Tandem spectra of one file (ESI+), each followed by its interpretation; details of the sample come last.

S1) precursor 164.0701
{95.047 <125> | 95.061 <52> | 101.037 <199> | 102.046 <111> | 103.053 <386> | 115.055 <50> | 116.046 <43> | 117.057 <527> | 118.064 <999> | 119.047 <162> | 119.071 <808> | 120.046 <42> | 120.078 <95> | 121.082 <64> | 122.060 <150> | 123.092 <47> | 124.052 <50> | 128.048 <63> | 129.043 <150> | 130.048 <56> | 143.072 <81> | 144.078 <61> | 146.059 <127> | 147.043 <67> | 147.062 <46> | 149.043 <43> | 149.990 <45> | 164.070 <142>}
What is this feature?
Ion C9H10NO2+, likely [M+H]+ of C9H9NO2; structure open. Retention time: 98 s.
Peak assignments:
- 164.070 precursor
- 147.043 C9H7O2+ (NH3 lost)
- 146.059 C9H8NO+ (H2O lost)
- 128.048 C9H6N+ (2 H2O lost)
- 122.060 C7H8NO+ (C2H2O lost)
- 119.047 C8H7O+ (CH3NO lost)
- 118.064 C8H8N+ (CH2O2 lost)
- 103.053 C8H7+ (CH3NO2 lost)
- 101.037 C8H5+ (CH5NO2 lost)
- 95.047 C6H7O+ (C3H3NO lost)
Chance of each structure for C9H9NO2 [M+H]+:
- 3-(4-aminophenyl)prop-2-enoic acid, Nc1ccc(C=CC(=O)O)cc1: 15%
- 4-[(E)-2-aminoethenyl]benzoic acid, NC=Cc1ccc(C(=O)O)cc1: 6%
- 5-amino-1,4-dihydropentalene-2-carboxylic acid, NC1=CC2=C(C=C(C(=O)O)C2)C1: 4%
- 4-(1-aminoethenyl)benzoic acid, C=C(N)c1ccc(C(=O)O)cc1: 4%
- not listed: 71%

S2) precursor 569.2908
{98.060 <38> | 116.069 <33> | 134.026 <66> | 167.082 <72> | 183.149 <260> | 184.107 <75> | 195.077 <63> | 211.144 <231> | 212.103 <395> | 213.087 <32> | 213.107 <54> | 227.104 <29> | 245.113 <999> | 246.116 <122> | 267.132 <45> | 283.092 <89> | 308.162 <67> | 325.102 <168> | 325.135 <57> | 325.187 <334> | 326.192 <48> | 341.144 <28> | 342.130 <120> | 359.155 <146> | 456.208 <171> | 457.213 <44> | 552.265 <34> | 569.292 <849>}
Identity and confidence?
Ion C25H41N6O9+, likely [M+H]+ of C25H40N6O9; structure open. Retention time: 223 s.
Peak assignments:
- 569.292 precursor
- 342.130 C14H20N3O7+
- 325.102 C14H17N2O7+
- 212.103 C9H14N3O3+
- 211.144 C11H19N2O2+
- 184.107 C8H14N3O2+
- 183.149 C10H19N2O+
- 167.082 C8H11N2O2+

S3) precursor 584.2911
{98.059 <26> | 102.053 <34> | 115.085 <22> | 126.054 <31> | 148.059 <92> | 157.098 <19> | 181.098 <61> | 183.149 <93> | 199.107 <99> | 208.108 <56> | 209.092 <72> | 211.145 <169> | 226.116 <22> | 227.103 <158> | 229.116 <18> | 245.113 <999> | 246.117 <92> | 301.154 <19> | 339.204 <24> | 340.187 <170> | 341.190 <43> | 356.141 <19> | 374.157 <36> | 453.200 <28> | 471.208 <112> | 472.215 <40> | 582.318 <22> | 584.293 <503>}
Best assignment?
Ion C26H42N5O10+, likely [M+H]+ of C26H41N5O10; structure open. Retention time: 224 s.
Peak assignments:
- 584.293 precursor
- 209.092 C10H13N2O3+
- 199.107 C9H15N2O3+
- 183.149 C10H19N2O+
- 181.098 C14H13+
Chance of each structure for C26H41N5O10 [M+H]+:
- CCC(C)C(N)C(=O)N1CCCC1C(=O)NC(CCC(=O)O)C(=O)N1CCCC1C(=O)NC(CCC(=O)O)C(=O)O (in silico): 10%
- CC(C)CC(N)C(=O)N1CCCC1C(=O)NC(CCC(=O)O)C(=O)N1CCCC1C(=O)NC(CCC(=O)O)C(=O)O (in silico): 4%
- not listed: 86%

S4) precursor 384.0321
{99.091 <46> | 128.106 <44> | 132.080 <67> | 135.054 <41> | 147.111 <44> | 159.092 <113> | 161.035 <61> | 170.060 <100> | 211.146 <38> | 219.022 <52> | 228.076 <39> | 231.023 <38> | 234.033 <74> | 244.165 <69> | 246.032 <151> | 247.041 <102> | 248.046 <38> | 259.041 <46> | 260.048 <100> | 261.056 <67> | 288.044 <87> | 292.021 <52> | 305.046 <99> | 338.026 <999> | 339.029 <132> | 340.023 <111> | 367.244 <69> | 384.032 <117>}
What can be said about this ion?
Ion C14H14N3O6S2+, likely [M+H]+ of C14H13N3O6S2; structure open. Retention time: 234 s.
Peak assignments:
- 384.032 precursor
- 338.026 C13H12N3O4S2+ (CH2O2 lost)
- 292.021 C12H10N3O2S2+ (C2H4O4 lost)
- 247.041 C13H11O3S+
- 246.032 C11H8N3O2S+
- 219.022 C10H7N2O2S+
- 161.035 C8H5N2O2+
- 159.092 C10H11N2+
- 135.054 C7H7N2O+
- 132.080 C9H10N+

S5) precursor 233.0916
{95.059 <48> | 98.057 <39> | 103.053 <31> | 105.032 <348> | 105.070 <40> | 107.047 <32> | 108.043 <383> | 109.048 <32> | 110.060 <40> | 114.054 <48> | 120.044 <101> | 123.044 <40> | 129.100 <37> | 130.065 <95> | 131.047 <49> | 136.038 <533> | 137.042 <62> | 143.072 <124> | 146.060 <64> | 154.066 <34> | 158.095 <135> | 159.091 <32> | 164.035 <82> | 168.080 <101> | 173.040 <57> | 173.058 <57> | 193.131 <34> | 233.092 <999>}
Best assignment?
The ion is best explained as C12H13N2O3+. Retention time: 236 s.
Peak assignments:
- 233.092 precursor
- 173.058 C11H9O2+ (CH4N2O lost)
- 164.035 C8H6NO3+ (C4H7N lost)
- 159.091 C10H11N2+ (C2H2O3 lost)
- 158.095 C11H12N+ (CHNO3 lost)
- 154.066 C11H8N+ (CH5NO3 lost)
- 146.060 C9H8NO+ (C3H5NO2 lost)
- 136.038 C7H6NO2+ (C5H7NO lost)
- 131.047 C9H7O+
- 130.065 C9H8N+
- 123.044 C7H7O2+
- 120.044 C7H6NO+
- 114.054 C5H8NO2+
- 110.060 C6H8NO+
- 108.043 C6H6NO+
- 107.047 C7H7O+
- 105.070 C8H9+
- 105.032 C7H5O+
- 103.053 C8H7+
- 95.059 C5H7N2+

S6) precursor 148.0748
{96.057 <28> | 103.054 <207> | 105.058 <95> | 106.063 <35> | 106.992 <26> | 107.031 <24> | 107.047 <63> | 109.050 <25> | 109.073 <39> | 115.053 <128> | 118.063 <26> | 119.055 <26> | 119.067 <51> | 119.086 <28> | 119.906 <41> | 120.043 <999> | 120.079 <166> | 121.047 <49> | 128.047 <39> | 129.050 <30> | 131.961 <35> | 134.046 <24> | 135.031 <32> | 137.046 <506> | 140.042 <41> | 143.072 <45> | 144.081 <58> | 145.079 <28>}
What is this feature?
Ion C9H10NO+, likely [M+H]+ of C9H9NO; structure open. Retention time: 246 s.
Peak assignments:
- 120.079 C8H10N+ (CO lost)
- 120.043 C7H6NO+ (C2H4 lost)
- 103.054 C8H7+ (CH3NO lost)
Chance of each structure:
- benzocaine, CCOC(=O)c1ccc(N)cc1 as [M+H-H2O]+: 14%
- 6-methyl-5H-cyclohepta[d][1,3]oxazole, CC1=CC=c2ocnc2=CC1 as [M+H]+: 7%
- 2,3-dihydro-1,5-benzoxazepine, C1=Nc2ccccc2OCC1 as [M+H]+: 5%
- not listed: 74%

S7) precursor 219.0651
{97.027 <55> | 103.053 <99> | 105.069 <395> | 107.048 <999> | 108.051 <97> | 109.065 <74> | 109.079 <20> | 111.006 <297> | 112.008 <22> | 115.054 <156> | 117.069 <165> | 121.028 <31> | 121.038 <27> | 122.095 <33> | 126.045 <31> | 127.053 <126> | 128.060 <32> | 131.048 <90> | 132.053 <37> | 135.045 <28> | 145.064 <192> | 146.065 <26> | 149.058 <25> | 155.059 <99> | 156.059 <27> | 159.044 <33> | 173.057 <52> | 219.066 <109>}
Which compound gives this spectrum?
Ion C12H11O4+, likely [M+H]+ of C12H10O4; structure open. Retention time: 307 s.
Peak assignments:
- 219.066 precursor
- 173.057 C11H9O2+ (CH2O2 lost)
- 145.064 C10H9O+ (C2H2O3 lost)
- 131.048 C9H7O+ (C3H4O3 lost)
- 127.053 C10H7+ (C2H4O4 lost)
- 117.069 C9H9+
- 115.054 C9H7+
- 111.006 C5H3O3+
- 107.048 C7H7O+
- 105.069 C8H9+
- 103.053 C8H7+
- 97.027 C5H5O2+
Chance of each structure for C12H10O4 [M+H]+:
- 4-hydroxy-6-[(4-hydroxyphenyl)methyl]pyran-2-one, O=c1cc(O)cc(Cc2ccc(O)cc2)o1: 21%
- O=c1cc(O)cc(Cc2cccc(O)c2)o1 (in silico): 13%
- not listed: 66%

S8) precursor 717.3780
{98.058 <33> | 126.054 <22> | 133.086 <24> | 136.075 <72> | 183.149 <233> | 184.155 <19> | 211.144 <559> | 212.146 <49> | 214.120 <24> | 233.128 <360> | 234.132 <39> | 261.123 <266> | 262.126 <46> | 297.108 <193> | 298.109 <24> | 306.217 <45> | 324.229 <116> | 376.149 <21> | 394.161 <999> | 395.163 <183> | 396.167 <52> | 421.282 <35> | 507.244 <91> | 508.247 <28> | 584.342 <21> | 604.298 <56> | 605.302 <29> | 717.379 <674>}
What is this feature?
Ion C35H53N6O10+, likely [M+H]+ of C35H52N6O10; structure open. Retention time: 311 s.
Peak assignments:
- 717.379 precursor
- 211.144 C11H19N2O2+
- 183.149 C10H19N2O+
- 136.075 C8H10NO+

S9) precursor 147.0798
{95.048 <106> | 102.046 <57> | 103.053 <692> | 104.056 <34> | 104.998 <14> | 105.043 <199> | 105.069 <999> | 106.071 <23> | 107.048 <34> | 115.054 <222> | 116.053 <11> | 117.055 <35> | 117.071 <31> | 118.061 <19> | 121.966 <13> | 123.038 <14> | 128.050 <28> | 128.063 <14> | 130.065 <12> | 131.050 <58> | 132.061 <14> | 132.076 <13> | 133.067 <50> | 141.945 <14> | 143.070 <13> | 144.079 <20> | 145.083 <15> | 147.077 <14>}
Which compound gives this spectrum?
Composition C10H11O+; not identified further. Retention time: 392 s.
Peak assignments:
- 131.050 C9H7O+ (CH4 lost)
- 115.054 C9H7+ (CH4O lost)
- 105.069 C8H9+ (C2H2O lost)
- 103.053 C8H7+ (C2H4O lost)
- 95.048 C6H7O+ (C4H4 lost)

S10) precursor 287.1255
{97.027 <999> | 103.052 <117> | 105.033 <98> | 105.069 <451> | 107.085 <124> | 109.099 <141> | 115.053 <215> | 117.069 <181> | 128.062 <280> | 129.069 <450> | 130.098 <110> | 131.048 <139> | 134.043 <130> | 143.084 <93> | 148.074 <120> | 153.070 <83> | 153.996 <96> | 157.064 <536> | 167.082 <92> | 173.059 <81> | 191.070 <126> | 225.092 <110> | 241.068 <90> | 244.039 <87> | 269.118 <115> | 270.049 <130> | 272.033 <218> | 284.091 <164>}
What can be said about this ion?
Ion C17H19O4+, likely [M+H]+ of C17H18O4; structure open. Retention time: 408 s.
Peak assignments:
- 269.118 C17H17O3+ (H2O lost)
- 225.092 C15H13O2+ (C2H6O2 lost)
- 191.070 C11H11O3+ (C6H8O lost)
- 173.059 C11H9O2+
- 157.064 C11H9O+
- 153.070 C12H9+
- 143.084 C11H11+
- 131.048 C9H7O+
- 129.069 C10H9+
- 117.069 C9H9+
- 115.053 C9H7+
- 109.099 C8H13+
- 107.085 C8H11+
- 105.069 C8H9+
- 105.033 C7H5O+
- 97.027 C5H5O2+

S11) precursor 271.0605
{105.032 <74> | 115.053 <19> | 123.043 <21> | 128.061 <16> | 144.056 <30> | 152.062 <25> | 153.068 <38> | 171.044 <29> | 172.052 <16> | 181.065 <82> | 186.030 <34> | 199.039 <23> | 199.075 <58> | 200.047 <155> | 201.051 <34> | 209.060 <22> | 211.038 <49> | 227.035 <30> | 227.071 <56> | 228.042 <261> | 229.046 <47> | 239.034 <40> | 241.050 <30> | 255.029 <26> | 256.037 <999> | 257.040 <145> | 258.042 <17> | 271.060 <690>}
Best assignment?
Composition C15H11O5+; not identified further. Retention time: 416 s.
Peak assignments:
- 271.060 precursor
- 227.071 C14H11O3+ (CO2 lost)
- 211.038 C13H7O3+ (C2H4O2 lost)
- 199.075 C13H11O2+ (C2O3 lost)
- 181.065 C13H9O+ (C2H2O4 lost)
- 105.032 C7H5O+

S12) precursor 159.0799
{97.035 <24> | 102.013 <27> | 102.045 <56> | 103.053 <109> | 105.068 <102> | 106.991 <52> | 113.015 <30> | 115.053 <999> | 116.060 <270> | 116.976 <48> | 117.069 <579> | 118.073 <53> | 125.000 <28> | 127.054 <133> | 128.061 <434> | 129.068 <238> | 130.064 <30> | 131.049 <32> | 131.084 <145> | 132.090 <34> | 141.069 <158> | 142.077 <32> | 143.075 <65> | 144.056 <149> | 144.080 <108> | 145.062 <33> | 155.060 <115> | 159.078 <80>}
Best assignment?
Composition C11H11O+; not identified further. Retention time: 470 s.
Peak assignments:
- 159.078 precursor
- 141.069 C11H9+ (H2O lost)
- 131.084 C10H11+ (CO lost)
- 129.068 C10H9+ (CH2O lost)
- 127.054 C10H7+ (CH4O lost)
- 117.069 C9H9+ (C2H2O lost)
- 115.053 C9H7+ (C2H4O lost)
- 105.068 C8H9+ (C3H2O lost)
- 103.053 C8H7+ (C3H4O lost)

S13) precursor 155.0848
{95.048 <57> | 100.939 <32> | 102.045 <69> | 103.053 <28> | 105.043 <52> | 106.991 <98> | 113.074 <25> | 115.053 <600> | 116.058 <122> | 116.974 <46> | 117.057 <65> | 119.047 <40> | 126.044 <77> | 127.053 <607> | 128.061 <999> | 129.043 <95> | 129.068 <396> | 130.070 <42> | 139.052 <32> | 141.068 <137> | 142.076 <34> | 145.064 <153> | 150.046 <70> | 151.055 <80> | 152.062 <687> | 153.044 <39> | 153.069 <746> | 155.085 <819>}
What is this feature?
Composition C12H11+; not identified further. Retention time: 505 s.
Peak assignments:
- 155.085 precursor
- 141.068 C11H9+ (CH2 lost)
- 129.068 C10H9+ (C2H2 lost)
- 127.053 C10H7+ (C2H4 lost)
- 115.053 C9H7+ (C3H4 lost)

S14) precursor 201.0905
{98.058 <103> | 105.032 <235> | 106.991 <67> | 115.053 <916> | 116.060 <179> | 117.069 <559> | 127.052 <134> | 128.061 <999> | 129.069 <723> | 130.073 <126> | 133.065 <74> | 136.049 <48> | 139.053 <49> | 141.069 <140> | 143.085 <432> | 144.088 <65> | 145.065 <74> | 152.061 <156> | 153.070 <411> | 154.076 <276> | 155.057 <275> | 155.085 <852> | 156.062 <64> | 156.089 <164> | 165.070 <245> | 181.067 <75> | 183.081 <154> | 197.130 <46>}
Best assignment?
Composition C13H13O2+; not identified further. Retention time: 508 s.
Peak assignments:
- 183.081 C13H11O+ (H2O lost)
- 165.070 C13H9+ (2 H2O lost)
- 155.085 C12H11+ (CH2O2 lost)
- 153.070 C12H9+ (CH4O2 lost)
- 145.065 C10H9O+ (C3H4O lost)
- 143.085 C11H11+ (C2H2O2 lost)
- 141.069 C11H9+ (C2H4O2 lost)
- 139.053 C11H7+ (C2H6O2 lost)
- 133.065 C9H9O+ (C4H4O lost)
- 129.069 C10H9+ (C3H4O2 lost)
- 127.052 C10H7+ (C3H6O2 lost)
- 117.069 C9H9+ (C4H4O2 lost)
- 115.053 C9H7+ (C4H6O2 lost)
- 105.032 C7H5O+ (C6H8O lost)

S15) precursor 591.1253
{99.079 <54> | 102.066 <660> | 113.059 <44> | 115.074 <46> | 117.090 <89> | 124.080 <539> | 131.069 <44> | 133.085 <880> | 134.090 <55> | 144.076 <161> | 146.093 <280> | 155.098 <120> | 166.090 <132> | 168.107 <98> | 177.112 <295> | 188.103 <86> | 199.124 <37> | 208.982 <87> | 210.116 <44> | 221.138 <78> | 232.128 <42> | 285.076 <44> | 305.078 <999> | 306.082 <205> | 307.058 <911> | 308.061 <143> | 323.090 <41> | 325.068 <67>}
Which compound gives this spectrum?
Composition C32H24NaO10+; not identified further. Retention time: 515 s.
Peak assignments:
- 285.076 C16H13O5+
- 131.069 C6H11O3+
- 115.074 C6H11O2+
- 113.059 C6H9O2+
- 99.079 C6H11O+

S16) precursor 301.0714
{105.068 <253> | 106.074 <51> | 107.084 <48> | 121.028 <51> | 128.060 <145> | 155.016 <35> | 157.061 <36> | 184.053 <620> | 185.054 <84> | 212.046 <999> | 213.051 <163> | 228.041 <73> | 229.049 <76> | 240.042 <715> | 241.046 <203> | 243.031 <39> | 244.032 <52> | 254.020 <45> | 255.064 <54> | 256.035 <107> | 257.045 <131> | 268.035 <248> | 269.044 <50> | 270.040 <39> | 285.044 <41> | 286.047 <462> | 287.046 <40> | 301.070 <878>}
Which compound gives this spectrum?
Composition C16H13O6+; not identified further. Retention time: 549 s.
Peak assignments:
- 301.070 precursor
- 269.044 C15H9O5+ (CH4O lost)
- 257.045 C14H9O5+ (C2H4O lost)
- 255.064 C15H11O4+ (CH2O2 lost)
- 229.049 C13H9O4+ (C3H4O2 lost)
- 121.028 C7H5O2+
- 105.068 C8H9+

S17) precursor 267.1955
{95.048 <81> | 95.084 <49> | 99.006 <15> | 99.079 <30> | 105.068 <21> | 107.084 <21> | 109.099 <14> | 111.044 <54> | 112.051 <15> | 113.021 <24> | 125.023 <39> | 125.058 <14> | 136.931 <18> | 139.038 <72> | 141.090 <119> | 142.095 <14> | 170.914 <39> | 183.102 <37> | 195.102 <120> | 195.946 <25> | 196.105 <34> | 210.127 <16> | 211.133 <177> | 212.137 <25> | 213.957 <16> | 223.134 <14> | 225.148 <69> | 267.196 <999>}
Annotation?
Ion C16H27O3+, likely [M+H]+ of C16H26O3; structure open. Retention time: 596 s.
Peak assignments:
- 267.196 precursor
- 225.148 C13H21O3+ (C3H6 lost)
- 223.134 C13H19O3+ (C3H8 lost)
- 211.133 C12H19O3+ (C4H8 lost)
- 195.102 C11H15O3+ (C5H12 lost)
- 183.102 C10H15O3+ (C6H12 lost)
- 141.090 C8H13O2+
- 139.038 C7H7O3+
- 125.058 C7H9O2+
- 125.023 C6H5O3+
- 113.021 C5H5O3+
- 111.044 C6H7O2+
- 109.099 C8H13+
- 107.084 C8H11+
- 105.068 C8H9+
- 99.079 C6H11O+
- 99.006 C4H3O3+
- 95.084 C7H11+
- 95.048 C6H7O+

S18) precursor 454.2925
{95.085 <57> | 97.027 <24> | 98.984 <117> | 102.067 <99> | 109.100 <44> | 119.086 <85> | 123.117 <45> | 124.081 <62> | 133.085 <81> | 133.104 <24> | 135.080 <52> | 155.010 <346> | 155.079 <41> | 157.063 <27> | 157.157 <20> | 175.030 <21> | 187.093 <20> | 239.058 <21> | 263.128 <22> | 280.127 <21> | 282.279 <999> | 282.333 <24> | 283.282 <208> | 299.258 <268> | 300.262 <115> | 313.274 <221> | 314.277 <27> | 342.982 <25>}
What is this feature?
Ion C21H45NO7P+, likely [M+H]+ of C21H44NO7P; structure open. Retention time: 635 s.
Peak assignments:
- 313.274 C19H37O3+
- 299.258 C18H35O3+
- 282.279 C18H36NO+
- 135.080 C9H11O+
- 133.085 C6H13O3+
- 123.117 C9H15+
- 119.086 C9H11+
- 109.100 C8H13+
- 98.984 H4O4P+
- 95.085 C7H11+

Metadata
Organism: Photorhabdus or Xenorhabdus
Instrument: impact
Preparation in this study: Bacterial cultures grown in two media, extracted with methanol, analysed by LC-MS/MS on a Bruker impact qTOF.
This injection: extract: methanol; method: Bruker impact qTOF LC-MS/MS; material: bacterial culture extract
Dataset: PhotoXeno Thai screen
